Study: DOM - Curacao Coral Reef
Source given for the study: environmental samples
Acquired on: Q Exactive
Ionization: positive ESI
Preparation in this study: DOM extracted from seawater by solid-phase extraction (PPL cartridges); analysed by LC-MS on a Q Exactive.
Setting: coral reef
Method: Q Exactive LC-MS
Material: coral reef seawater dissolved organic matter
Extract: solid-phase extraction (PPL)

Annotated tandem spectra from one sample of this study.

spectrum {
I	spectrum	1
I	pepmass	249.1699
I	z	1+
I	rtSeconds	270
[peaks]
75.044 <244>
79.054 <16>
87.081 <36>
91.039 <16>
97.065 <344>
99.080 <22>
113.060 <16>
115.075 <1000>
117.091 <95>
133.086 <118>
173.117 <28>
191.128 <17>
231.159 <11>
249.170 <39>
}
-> Ion formula C12H25O5+; adduct and structure open. Confidence 1.00.
Assigned peaks: 75.044 C3H7O2+ | 97.065 C6H9O+ | 115.075 C6H11O2+ | 117.091 C6H13O2+ | 133.086 C6H13O3+ | 249.170 C12H25O5+ precursor

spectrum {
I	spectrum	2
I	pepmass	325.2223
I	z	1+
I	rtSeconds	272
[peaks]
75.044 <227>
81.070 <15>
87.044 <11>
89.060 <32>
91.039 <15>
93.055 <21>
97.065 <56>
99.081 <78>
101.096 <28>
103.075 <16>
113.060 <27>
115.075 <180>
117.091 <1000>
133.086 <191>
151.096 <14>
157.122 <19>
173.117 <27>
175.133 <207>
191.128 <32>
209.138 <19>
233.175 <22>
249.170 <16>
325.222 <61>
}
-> Likely formula C15H32O7 ([M+H]+, ion C15H33O7+). Likely class: Glycerolipids. Confidence 0.99.
Assigned peaks: 75.044 C3H7O2+ | 97.065 C6H9O+ | 99.081 C6H11O+ | 115.075 C6H11O2+ | 117.091 C6H13O2+ | 133.086 C6H13O3+ | 175.133 C9H19O3+ | 325.222 C15H33O7+ precursor
Ranked candidates for C15H32O7 [M+H]+: CC(CO)OCC(C)OCC(C)OCC(C)OCC(O)CO (in silico) (0.06) | CC(O)COC(C)COC(C)COC(C)COCC(O)CO (in silico) (0.06) | not listed (0.88)

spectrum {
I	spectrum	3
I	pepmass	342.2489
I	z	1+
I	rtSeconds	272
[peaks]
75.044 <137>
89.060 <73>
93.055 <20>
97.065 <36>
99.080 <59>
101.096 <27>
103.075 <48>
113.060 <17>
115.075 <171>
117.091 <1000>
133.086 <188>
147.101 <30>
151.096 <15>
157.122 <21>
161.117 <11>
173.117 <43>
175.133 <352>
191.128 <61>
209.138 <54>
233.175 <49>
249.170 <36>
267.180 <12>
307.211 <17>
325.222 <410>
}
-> Likely formula C15H32O7 ([M+NH4]+, ion C15H36NO7+). Likely class: Glycerolipids. Confidence 1.00.
Assigned peaks: 75.044 C3H7O2+ | 89.060 C4H9O2+ | 99.080 C6H11O+ | 103.075 C5H11O2+ | 115.075 C6H11O2+ | 117.091 C6H13O2+ | 133.086 C6H13O3+ | 173.117 C9H17O3+ | 175.133 C9H19O3+ | 209.138 C9H21O5+ | 233.175 C12H25O4+ | 325.222 C15H33O7+ (loss of NH3)

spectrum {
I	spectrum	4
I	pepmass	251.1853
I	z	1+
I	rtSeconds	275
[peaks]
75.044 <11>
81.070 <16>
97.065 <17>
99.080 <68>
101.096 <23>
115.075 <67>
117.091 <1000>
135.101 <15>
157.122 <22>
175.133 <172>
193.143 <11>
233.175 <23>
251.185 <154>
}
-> Ion formula C12H27O5+; adduct and structure open. Likely class: Organooxygen compounds. Confidence 1.00.
Assigned peaks: 99.080 C6H11O+ | 115.075 C6H11O2+ | 117.091 C6H13O2+ | 175.133 C9H19O3+ (loss of C3H8O2) | 251.185 C12H27O5+ precursor

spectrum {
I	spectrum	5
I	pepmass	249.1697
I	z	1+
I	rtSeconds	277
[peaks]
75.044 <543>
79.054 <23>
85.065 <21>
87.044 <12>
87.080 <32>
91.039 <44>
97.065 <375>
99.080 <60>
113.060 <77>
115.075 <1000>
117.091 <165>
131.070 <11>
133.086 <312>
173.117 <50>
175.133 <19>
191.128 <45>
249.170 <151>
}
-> Ion formula C12H25O5+; adduct and structure open. Confidence 1.00.
Assigned peaks: 75.044 C3H7O2+ | 91.039 C3H7O3+ | 97.065 C6H9O+ | 99.080 C6H11O+ | 113.060 C6H9O2+ | 115.075 C6H11O2+ | 117.091 C6H13O2+ | 133.086 C6H13O3+ | 173.117 C9H17O3+ (loss of C3H8O2) | 191.128 C9H19O4+ (loss of C3H6O) | 249.170 C12H25O5+ precursor

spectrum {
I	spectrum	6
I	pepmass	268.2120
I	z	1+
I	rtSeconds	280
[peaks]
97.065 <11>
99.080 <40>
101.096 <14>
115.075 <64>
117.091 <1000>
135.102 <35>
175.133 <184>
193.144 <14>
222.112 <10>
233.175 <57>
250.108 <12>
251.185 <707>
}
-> Likely formula C12H26O5 ([M+NH4]+, ion C12H30NO5+). Likely class: Organooxygen compounds. Confidence 0.99.
Assigned peaks: 115.075 C6H11O2+ | 117.091 C6H13O2+ | 175.133 C9H19O3+ (loss of C3H11NO2) | 233.175 C12H25O4+ (loss of H2O + NH3) | 251.185 C12H27O5+ (loss of NH3)
Ranked candidates for C12H26O5 [M+NH4]+: 3-[3-[3-(3-hydroxypropoxy)propoxy]propoxy]propan-1-ol, OCCCOCCCOCCCOCCCO (0.22) | CC(O)COCC(C)OC(C)COCC(C)O (0.10) | CC(O)COC(C)COCC(C)OCC(C)O (0.03) | not listed (0.65)

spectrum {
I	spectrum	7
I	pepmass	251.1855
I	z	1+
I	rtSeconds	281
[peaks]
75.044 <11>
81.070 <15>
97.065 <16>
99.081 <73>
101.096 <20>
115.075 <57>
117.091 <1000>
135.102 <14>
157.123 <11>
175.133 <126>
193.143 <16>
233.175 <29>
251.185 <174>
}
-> Ion formula C12H27O5+; adduct and structure open. Likely class: Organooxygen compounds. Confidence 1.00.
Assigned peaks: 99.081 C6H11O+ | 115.075 C6H11O2+ | 117.091 C6H13O2+ | 175.133 C9H19O3+ (loss of C3H8O2) | 251.185 C12H27O5+ precursor

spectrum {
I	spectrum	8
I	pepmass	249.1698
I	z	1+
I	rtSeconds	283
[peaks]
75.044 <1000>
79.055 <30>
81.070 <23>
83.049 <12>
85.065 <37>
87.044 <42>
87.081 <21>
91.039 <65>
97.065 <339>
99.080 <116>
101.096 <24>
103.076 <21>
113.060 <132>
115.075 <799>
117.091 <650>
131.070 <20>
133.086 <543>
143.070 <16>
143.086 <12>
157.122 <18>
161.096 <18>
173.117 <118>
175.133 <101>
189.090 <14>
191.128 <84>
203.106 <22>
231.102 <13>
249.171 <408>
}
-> Ion formula C12H25O5+; adduct and structure open. Confidence 1.00.
Assigned peaks: 75.044 C3H7O2+ | 87.044 C4H7O2+ | 91.039 C3H7O3+ | 97.065 C6H9O+ | 99.080 C6H11O+ | 113.060 C6H9O2+ | 115.075 C6H11O2+ | 117.091 C6H13O2+ | 133.086 C6H13O3+ | 173.117 C9H17O3+ (loss of C3H8O2) | 175.133 C9H19O3+ (loss of C3H6O2) | 191.128 C9H19O4+ (loss of C3H6O) | 249.171 C12H25O5+ precursor

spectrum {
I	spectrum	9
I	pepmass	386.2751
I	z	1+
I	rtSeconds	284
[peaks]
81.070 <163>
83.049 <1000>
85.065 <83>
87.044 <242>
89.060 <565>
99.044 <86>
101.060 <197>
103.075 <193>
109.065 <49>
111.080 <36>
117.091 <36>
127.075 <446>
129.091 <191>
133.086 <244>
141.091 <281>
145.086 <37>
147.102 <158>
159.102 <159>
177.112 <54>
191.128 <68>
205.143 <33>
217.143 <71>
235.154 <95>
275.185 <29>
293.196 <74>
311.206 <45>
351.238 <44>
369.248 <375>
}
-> Likely formula C17H36O8 ([M+NH4]+, ion C17H40NO8+). Confidence 0.99.
Assigned peaks: 81.070 C6H9+ | 83.049 C5H7O+ | 85.065 C5H9O+ | 87.044 C4H7O2+ | 89.060 C4H9O2+ | 99.044 C5H7O2+ | 101.060 C5H9O2+ | 103.075 C5H11O2+ | 109.065 C7H9O+ | 127.075 C7H11O2+ | 129.091 C7H13O2+ | 133.086 C6H13O3+ | 141.091 C8H13O2+ | 147.102 C7H15O3+ | 159.102 C8H15O3+ | 177.112 C8H17O4+ | 191.128 C9H19O4+ | 293.196 C14H29O6+ (loss of C3H11NO2) | 311.206 C14H31O7+ (loss of C3H9NO) | 351.238 C17H35O7+ (loss of H2O + NH3) | 369.248 C17H37O8+ (loss of NH3)
Ranked candidates for C17H36O8 [M+NH4]+: OCCCOCC(COCCCO)(COCCCO)COCCCO (0.06) | pentaerythritol propoxylate (5/4 PO/OH), CC(O)COCC(COCC(C)O)(COCC(C)O)COCC(C)O (0.04) | not listed (0.90)

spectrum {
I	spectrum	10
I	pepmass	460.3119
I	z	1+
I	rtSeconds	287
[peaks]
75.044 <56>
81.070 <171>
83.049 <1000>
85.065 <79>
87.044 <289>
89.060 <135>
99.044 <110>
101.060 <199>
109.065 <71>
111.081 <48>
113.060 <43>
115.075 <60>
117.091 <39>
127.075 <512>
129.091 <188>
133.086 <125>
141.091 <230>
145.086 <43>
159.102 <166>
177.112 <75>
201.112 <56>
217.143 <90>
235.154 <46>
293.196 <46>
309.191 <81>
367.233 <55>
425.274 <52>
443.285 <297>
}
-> Likely formula C20H42O10 ([M+NH4]+, ion C20H46NO10+). Confidence 0.91.
Assigned peaks: 75.044 C3H7O2+ | 81.070 C6H9+ | 83.049 C5H7O+ | 85.065 C5H9O+ | 87.044 C4H7O2+ | 89.060 C4H9O2+ | 99.044 C5H7O2+ | 101.060 C5H9O2+ | 109.065 C7H9O+ | 111.081 C7H11O+ | 113.060 C6H9O2+ | 115.075 C6H11O2+ | 127.075 C7H11O2+ | 129.091 C7H13O2+ | 133.086 C6H13O3+ | 141.091 C8H13O2+ | 145.086 C7H13O3+ | 159.102 C8H15O3+ | 177.112 C8H17O4+ | 201.112 C10H17O4+ | 217.143 C11H21O4+ | 235.154 C11H23O5+ | 367.233 C17H35O8+ (loss of C3H11NO2) | 425.274 C20H41O9+ (loss of H2O + NH3) | 443.285 C20H43O10+ (loss of NH3)
Ranked candidates for C20H42O10 [M+NH4]+: CC(O)COCC(COCCOCCOCCO)(COCC(C)O)COCC(C)O (in silico) (0.10) | 1,2,3,4,5-pentakis(2-methoxyethoxy)pentane, COCCOCC(OCCOC)C(OCCOC)C(COCCOC)OCCOC (0.04) | not listed (0.86)

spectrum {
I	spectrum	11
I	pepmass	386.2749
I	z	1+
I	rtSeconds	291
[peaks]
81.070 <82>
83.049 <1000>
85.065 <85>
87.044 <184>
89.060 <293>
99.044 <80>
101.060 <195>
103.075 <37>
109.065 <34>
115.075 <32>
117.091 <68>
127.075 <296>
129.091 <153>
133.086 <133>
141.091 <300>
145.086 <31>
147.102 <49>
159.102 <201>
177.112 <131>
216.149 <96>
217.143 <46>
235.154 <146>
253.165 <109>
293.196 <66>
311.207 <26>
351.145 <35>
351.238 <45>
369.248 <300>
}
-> Likely formula C17H36O8 ([M+NH4]+, ion C17H40NO8+). Confidence 0.92.
Assigned peaks: 81.070 C6H9+ | 83.049 C5H7O+ | 85.065 C5H9O+ | 87.044 C4H7O2+ | 89.060 C4H9O2+ | 99.044 C5H7O2+ | 101.060 C5H9O2+ | 117.091 C6H13O2+ | 127.075 C7H11O2+ | 129.091 C7H13O2+ | 133.086 C6H13O3+ | 141.091 C8H13O2+ | 147.102 C7H15O3+ | 159.102 C8H15O3+ | 177.112 C8H17O4+ | 253.165 C11H25O6+ | 293.196 C14H29O6+ (loss of C3H11NO2) | 351.238 C17H35O7+ (loss of H2O + NH3) | 369.248 C17H37O8+ (loss of NH3)
Ranked candidates for C17H36O8 [M+NH4]+: pentaerythritol propoxylate (5/4 PO/OH), CC(O)COCC(COCC(C)O)(COCC(C)O)COCC(C)O (0.18) | OCCCOCC(COCCCO)(COCCCO)COCCCO (0.15) | not listed (0.67)

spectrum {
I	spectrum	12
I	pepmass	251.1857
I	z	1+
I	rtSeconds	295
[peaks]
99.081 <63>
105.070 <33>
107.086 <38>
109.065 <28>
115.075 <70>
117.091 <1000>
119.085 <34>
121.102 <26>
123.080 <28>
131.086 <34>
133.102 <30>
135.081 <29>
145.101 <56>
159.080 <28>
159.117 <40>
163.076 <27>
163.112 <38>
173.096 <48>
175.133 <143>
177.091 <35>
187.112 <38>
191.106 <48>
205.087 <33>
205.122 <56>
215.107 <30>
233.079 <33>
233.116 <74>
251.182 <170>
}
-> Likely formula C12H26O5 ([M+H]+, ion C12H27O5+). Likely class: Organooxygen compounds. Confidence 0.98.
Assigned peaks: 99.081 C6H11O+ | 115.075 C6H11O2+ | 117.091 C6H13O2+ | 175.133 C9H19O3+ (loss of C3H8O2)
Ranked candidates for C12H26O5 [M+H]+: Tetrapropylene glycol, CC(O)COC(C)COC(C)COC(C)CO (0.11) | 3-[3-[3-(3-hydroxypropoxy)propoxy]propoxy]propan-1-ol, OCCCOCCCOCCCOCCCO (0.07) | CC(O)COC(C)COCC(C)OCC(C)O (0.06) | CC(O)COCC(C)OC(C)COCC(C)O (0.04) | not listed (0.72)

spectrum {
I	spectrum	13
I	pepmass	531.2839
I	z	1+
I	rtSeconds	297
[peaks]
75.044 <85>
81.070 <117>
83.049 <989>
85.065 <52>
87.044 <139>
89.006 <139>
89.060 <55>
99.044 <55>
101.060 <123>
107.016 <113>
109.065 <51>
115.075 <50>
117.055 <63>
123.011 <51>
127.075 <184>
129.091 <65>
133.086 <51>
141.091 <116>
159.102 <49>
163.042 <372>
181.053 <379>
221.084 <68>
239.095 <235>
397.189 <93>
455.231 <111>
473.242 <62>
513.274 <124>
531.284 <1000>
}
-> Best formula C23H46O11S as [M+H]+; not identified further.
Assigned peaks: 75.044 C3H7O2+ | 81.070 C6H9+ | 83.049 C5H7O+ | 85.065 C5H9O+ | 87.044 C4H7O2+ | 89.006 C3H5OS+ | 89.060 C4H9O2+ | 99.044 C5H7O2+ | 101.060 C5H9O2+ | 107.016 C3H7O2S+ | 109.065 C7H9O+ | 115.075 C6H11O2+ | 117.055 C5H9O3+ | 123.011 C3H7O3S+ | 127.075 C7H11O2+ | 129.091 C7H13O2+ | 133.086 C6H13O3+ | 141.091 C8H13O2+ | 159.102 C8H15O3+ | 163.042 C6H11O3S+ | 181.053 C6H13O4S+ | 221.084 C9H17O4S+ | 239.095 C9H19O5S+ | 397.189 C17H33O8S+ | 455.231 C20H39O9S+ (loss of C3H8O2) | 473.242 C20H41O10S+ (loss of C3H6O) | 531.284 C23H47O11S+ precursor

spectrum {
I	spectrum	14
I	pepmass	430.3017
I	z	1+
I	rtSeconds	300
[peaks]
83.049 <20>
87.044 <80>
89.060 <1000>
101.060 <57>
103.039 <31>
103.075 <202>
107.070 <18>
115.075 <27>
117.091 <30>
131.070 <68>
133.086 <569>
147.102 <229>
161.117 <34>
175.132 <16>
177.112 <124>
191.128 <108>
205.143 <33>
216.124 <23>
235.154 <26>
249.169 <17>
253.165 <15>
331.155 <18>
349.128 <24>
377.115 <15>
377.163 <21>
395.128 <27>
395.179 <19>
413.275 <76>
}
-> Likely formula C19H40O9 ([M+NH4]+, ion C19H44NO9+). Likely class: Organooxygen compounds. Confidence 0.97.
Assigned peaks: 87.044 C4H7O2+ | 89.060 C4H9O2+ | 101.060 C5H9O2+ | 103.075 C5H11O2+ | 131.070 C6H11O3+ | 133.086 C6H13O3+ | 147.102 C7H15O3+ | 177.112 C8H17O4+ | 191.128 C9H19O4+ | 413.275 C19H41O9+ (loss of NH3)

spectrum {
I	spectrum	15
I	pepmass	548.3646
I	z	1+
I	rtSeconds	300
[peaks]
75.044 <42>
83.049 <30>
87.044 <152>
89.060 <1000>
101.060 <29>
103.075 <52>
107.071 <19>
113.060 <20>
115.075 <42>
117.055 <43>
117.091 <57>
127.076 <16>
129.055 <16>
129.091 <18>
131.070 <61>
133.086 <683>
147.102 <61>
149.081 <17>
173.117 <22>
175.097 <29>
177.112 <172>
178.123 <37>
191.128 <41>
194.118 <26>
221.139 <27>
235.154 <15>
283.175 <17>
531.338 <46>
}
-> Likely formula C24H50O12 ([M+NH4]+, ion C24H54NO12+). Likely class: Organooxygen compounds. Confidence 0.94.
Assigned peaks: 75.044 C3H7O2+ | 87.044 C4H7O2+ | 89.060 C4H9O2+ | 103.075 C5H11O2+ | 115.075 C6H11O2+ | 117.055 C5H9O3+ | 117.091 C6H13O2+ | 131.070 C6H11O3+ | 133.086 C6H13O3+ | 147.102 C7H15O3+ | 177.112 C8H17O4+ | 191.128 C9H19O4+ | 531.338 C24H51O12+ (loss of NH3)

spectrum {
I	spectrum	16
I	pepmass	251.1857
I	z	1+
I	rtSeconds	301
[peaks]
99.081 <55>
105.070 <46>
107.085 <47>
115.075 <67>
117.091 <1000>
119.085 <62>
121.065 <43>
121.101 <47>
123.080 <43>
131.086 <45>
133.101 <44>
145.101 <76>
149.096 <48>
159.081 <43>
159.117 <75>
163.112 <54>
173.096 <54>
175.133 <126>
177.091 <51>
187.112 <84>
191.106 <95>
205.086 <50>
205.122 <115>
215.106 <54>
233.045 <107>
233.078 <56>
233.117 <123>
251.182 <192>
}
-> Likely formula C12H26O5 ([M+H]+, ion C12H27O5+). Likely class: Organooxygen compounds. Confidence 0.98.
Assigned peaks: 99.081 C6H11O+ | 105.070 C8H9+ | 107.085 C8H11+ | 115.075 C6H11O2+ | 117.091 C6H13O2+ | 119.085 C9H11+ | 121.065 C8H9O+ | 121.101 C9H13+ | 123.080 C8H11O+ | 131.086 C10H11+ | 133.101 C10H13+ | 149.096 C10H13O+ | 163.112 C11H15O+ (loss of CH12O4) | 175.133 C9H19O3+ (loss of C3H8O2)

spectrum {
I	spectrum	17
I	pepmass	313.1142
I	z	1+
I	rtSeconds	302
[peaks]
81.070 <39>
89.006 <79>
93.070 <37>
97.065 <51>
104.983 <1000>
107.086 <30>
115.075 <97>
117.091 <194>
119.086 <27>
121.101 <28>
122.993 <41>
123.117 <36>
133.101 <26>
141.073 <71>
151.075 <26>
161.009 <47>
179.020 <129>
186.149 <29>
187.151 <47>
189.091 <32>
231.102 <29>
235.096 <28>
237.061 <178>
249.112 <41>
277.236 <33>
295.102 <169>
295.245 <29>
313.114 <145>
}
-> Likely formula C12H24O5S2 ([M+H]+, ion C12H25O5S2+). Confidence 0.90.
Assigned peaks: 89.006 C3H5OS+ | 97.065 C6H9O+ | 115.075 C6H11O2+ | 117.091 C6H13O2+ | 122.993 C3H7OS2+ | 141.073 C8H13S+ | 161.009 C6H9OS2+ | 179.020 C6H11O2S2+ | 187.151 C11H23S+ | 237.061 C9H17O3S2+ (loss of C3H8O2) | 295.102 C12H23O4S2+ (loss of H2O) | 313.114 C12H25O5S2+ precursor

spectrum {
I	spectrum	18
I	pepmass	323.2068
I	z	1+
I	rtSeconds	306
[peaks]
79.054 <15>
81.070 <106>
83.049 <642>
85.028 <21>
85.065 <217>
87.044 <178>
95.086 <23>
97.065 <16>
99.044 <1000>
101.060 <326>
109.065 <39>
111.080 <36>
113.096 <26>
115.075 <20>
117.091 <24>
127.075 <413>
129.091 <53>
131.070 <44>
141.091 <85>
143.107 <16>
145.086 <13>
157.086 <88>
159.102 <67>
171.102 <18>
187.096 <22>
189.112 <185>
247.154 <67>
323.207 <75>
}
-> Ion formula C15H31O7+; adduct and structure open. Confidence 0.93.
Assigned peaks: 81.070 C6H9+ | 83.049 C5H7O+ | 85.065 C5H9O+ | 87.044 C4H7O2+ | 99.044 C5H7O2+ | 101.060 C5H9O2+ | 127.075 C7H11O2+ | 129.091 C7H13O2+ | 131.070 C6H11O3+ | 141.091 C8H13O2+ | 157.086 C8H13O3+ | 159.102 C8H15O3+ | 189.112 C9H17O4+ | 247.154 C12H23O5+ (loss of C3H8O2) | 323.207 C15H31O7+ precursor

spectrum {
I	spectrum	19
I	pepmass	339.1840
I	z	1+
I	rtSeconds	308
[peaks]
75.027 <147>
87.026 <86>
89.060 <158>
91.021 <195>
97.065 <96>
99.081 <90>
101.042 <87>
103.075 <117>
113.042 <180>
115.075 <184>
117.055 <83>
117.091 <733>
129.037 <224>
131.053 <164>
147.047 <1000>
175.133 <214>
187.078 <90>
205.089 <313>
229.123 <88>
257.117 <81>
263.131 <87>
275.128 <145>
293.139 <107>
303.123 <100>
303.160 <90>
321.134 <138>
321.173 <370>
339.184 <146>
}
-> Formula only (level 4): ion C15H31O6S+; adduct uncertain.
Assigned peaks: 75.027 C3H7S+ | 87.026 C4H7S+ | 89.060 C4H9O2+ | 91.021 C3H7OS+ | 97.065 C6H9O+ | 99.081 C6H11O+ | 101.042 C5H9S+ | 103.075 C5H11O2+ | 113.042 C6H9S+ | 115.075 C6H11O2+ | 117.055 C5H9O3+ | 117.091 C6H13O2+ | 129.037 C6H9OS+ | 131.053 C6H11OS+ | 147.047 C6H11O2S+ | 175.133 C9H19O3+ | 205.089 C9H17O3S+ | 263.131 C12H23O4S+ (loss of C3H8O2) | 321.173 C15H29O5S+ (loss of H2O) | 339.184 C15H31O6S+ precursor

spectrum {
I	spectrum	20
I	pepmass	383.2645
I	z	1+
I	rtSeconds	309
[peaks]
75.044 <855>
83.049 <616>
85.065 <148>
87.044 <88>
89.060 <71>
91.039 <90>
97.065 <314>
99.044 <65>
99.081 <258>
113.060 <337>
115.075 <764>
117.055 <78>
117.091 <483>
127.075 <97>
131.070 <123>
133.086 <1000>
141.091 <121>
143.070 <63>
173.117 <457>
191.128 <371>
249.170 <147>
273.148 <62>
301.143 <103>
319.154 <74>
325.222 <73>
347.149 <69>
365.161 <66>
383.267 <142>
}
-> Likely formula C18H38O8 ([M+H]+, ion C18H39O8+). Likely class: Organooxygen compounds. Confidence 0.92.
Assigned peaks: 75.044 C3H7O2+ | 83.049 C5H7O+ | 85.065 C5H9O+ | 87.044 C4H7O2+ | 89.060 C4H9O2+ | 91.039 C3H7O3+ | 97.065 C6H9O+ | 99.044 C5H7O2+ | 99.081 C6H11O+ | 113.060 C6H9O2+ | 115.075 C6H11O2+ | 117.055 C5H9O3+ | 117.091 C6H13O2+ | 127.075 C7H11O2+ | 131.070 C6H11O3+ | 133.086 C6H13O3+ | 141.091 C8H13O2+ | 143.070 C7H11O3+ | 173.117 C9H17O3+ | 191.128 C9H19O4+ | 249.170 C12H25O5+ | 325.222 C15H33O7+ (loss of C3H6O) | 383.267 C18H39O8+ precursor

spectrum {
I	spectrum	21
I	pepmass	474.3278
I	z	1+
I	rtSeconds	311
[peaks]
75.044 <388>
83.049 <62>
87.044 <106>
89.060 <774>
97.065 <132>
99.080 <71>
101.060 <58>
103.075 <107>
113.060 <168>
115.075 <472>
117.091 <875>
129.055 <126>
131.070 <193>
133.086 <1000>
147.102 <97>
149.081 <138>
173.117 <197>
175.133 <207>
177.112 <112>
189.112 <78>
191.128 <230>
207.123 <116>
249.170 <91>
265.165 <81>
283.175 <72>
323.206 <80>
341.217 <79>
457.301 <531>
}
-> Likely formula C21H44O10 ([M+NH4]+, ion C21H48NO10+). Confidence 1.00.
Assigned peaks: 75.044 C3H7O2+ | 83.049 C5H7O+ | 87.044 C4H7O2+ | 89.060 C4H9O2+ | 97.065 C6H9O+ | 99.080 C6H11O+ | 101.060 C5H9O2+ | 103.075 C5H11O2+ | 113.060 C6H9O2+ | 115.075 C6H11O2+ | 117.091 C6H13O2+ | 129.055 C6H9O3+ | 131.070 C6H11O3+ | 133.086 C6H13O3+ | 147.102 C7H15O3+ | 149.081 C6H13O4+ | 173.117 C9H17O3+ | 175.133 C9H19O3+ | 177.112 C8H17O4+ | 189.112 C9H17O4+ | 191.128 C9H19O4+ | 207.123 C9H19O5+ | 249.170 C12H25O5+ | 283.175 C12H27O7+ | 341.217 C15H33O8+ | 457.301 C21H45O10+ (loss of NH3)

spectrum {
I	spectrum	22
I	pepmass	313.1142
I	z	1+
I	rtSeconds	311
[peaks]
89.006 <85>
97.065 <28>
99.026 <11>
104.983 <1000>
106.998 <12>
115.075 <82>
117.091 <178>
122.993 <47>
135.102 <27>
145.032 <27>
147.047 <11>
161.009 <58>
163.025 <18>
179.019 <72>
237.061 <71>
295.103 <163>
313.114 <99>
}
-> Likely formula C12H24O5S2 ([M+H]+, ion C12H25O5S2+). Confidence 0.95.
Assigned peaks: 89.006 C3H5OS+ | 115.075 C6H11O2+ | 117.091 C6H13O2+ | 122.993 C3H7OS2+ | 161.009 C6H9OS2+ | 179.019 C6H11O2S2+ | 237.061 C9H17O3S2+ (loss of C3H8O2) | 295.103 C12H23O4S2+ (loss of H2O) | 313.114 C12H25O5S2+ precursor
